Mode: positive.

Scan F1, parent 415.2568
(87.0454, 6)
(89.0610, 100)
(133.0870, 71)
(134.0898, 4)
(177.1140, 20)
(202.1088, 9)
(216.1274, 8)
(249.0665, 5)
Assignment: The ion is C18H39O10+. Likely class: Organooxygen compounds. Retention 179 s.
Peak formulas, by exact mass: 87.0454 C4H7O2+; 89.0610 C4H9O2+; 133.0870 C6H13O3+; 177.1140 C8H17O4+

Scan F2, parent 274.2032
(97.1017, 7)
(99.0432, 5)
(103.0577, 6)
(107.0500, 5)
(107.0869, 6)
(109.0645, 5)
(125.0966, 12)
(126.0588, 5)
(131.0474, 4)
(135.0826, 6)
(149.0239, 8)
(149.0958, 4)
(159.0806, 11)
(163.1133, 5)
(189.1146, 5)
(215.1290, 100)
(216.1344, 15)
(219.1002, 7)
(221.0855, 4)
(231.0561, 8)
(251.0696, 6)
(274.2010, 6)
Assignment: Ion C14H28NO4+, likely [M]+ of C14H28NO4; structure open. Retention 182 s.
Ranked candidates for C14H28NO4 [M]+: 2-(8-carboxyoctanoyloxy)ethyl-trimethylazanium, C[N+](C)(C)CCOC(=O)CCCCCCCC(=O)O (in silico), p=21%; something else, p=79%
Peak formulas, by exact mass: 97.1017 C7H13+ loss of C7H15NO4; 99.0432 C5H7O2+ loss of C9H21NO2; 107.0500 C7H7O+ loss of C7H21NO3; 107.0869 C8H11+ loss of C6H17NO4; 109.0645 C7H9O+ loss of C7H19NO3; 125.0966 C8H13O+ loss of C6H15NO3; 135.0826 C9H11O+ loss of C5H17NO3; 149.0958 C10H13O+ loss of C4H15NO3; 163.1133 C11H15O+ loss of C3H13NO3; 189.1146 C9H17O4+ loss of C5H11N; 215.1290 C11H19O4+ loss of C3H9N; 274.2010 C14H28NO4+ precursor

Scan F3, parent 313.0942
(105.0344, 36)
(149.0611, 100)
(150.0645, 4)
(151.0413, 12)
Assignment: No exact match. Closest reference: 2-Acetyl-5-hydroxy-3-methylphenyl beta-D-glucopyranoside, CC(=O)c1c(C)cc(O)cc1OC1OC(CO)C(O)C(O)C1O ([M+H]+ 329.1231), shifted by -16.0313 (-CH4). Ion C14H17O8+, neutral C14H16O8. The formula is firmer than the structure. Retention 227 s.
Peak formulas, by exact mass: 105.0344 C7H5O+; 149.0611 C9H9O2+ loss of C5H8O6; 151.0413 C8H7O3+ loss of C6H10O5

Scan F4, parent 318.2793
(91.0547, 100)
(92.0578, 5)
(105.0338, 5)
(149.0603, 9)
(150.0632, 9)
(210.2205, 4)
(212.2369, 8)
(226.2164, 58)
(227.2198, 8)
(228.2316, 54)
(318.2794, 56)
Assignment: Ion C21H36NO+, likely [M]+ of C21H36NO; structure open. Likely class: Benzene and substituted derivatives. Retention 297 s.
Ranked candidates for C21H36NO [M]+: CC(=O)CCCCCCCCCC[N+](C)(C)Cc1ccccc1 (in silico), p=20%; benzyl-dodecanoyl-dimethylazanium, CCCCCCCCCCCC(=O)[N+](C)(C)Cc1ccccc1, p=3%; something else, p=77%
Peak formulas, by exact mass: 91.0547 C7H7+; 105.0338 C7H5O+; 210.2205 C14H28N+ loss of C7H8O; 212.2369 C14H30N+ loss of C7H6O; 226.2164 C14H28NO+ loss of C7H8; 228.2316 C14H30NO+ loss of C7H6; 318.2794 C21H36NO+ precursor

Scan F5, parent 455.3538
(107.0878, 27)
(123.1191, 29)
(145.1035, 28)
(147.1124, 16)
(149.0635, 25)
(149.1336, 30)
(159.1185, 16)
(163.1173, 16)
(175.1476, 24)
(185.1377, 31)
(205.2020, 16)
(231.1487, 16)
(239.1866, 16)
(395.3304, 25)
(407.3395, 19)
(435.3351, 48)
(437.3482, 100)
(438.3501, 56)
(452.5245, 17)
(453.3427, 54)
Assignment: The ion is C30H47O3+. Retention 508 s.
Ranked candidates for C30H46O3 [M+H]+: Seocalcitol, C=C1C(=CC=C2CCCC3(C)C2CCC3C(C)C=CC=CC(O)(CC)CC)CC(O)CC1O, p=13%; C=C(C)C1C(=O)CC2(CO)CCC3(C)C(CCC4C5(C)CCC(=O)C(C)(C)C5CCC43C)C12, p=10%; Ganoderic Acid Y, CC(=CCCC(C)C1CCC2(C)C3=CCC4C(C)(CCC(O)C4(C)C)C3=CCC12C)C(=O)O, p=4%; something else, p=73%
Peak formulas, by exact mass: 107.0878 C8H11+; 123.1191 C9H15+; 145.1035 C11H13+; 149.1336 C11H17+; 159.1185 C12H15+; 175.1476 C13H19+; 395.3304 C28H43O+ loss of C2H4O2; 437.3482 C30H45O2+ loss of H2O

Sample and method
Source: Homo sapiens
MS platform: maXis
Study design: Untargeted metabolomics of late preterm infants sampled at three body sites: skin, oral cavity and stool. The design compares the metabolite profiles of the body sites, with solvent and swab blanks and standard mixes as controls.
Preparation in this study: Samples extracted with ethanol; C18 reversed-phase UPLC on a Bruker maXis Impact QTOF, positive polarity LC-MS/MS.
Material: feces
Method: C18 RP-UPLC maXis Impact positive mode
Clinical group: healthy late preterm infant
Keywords: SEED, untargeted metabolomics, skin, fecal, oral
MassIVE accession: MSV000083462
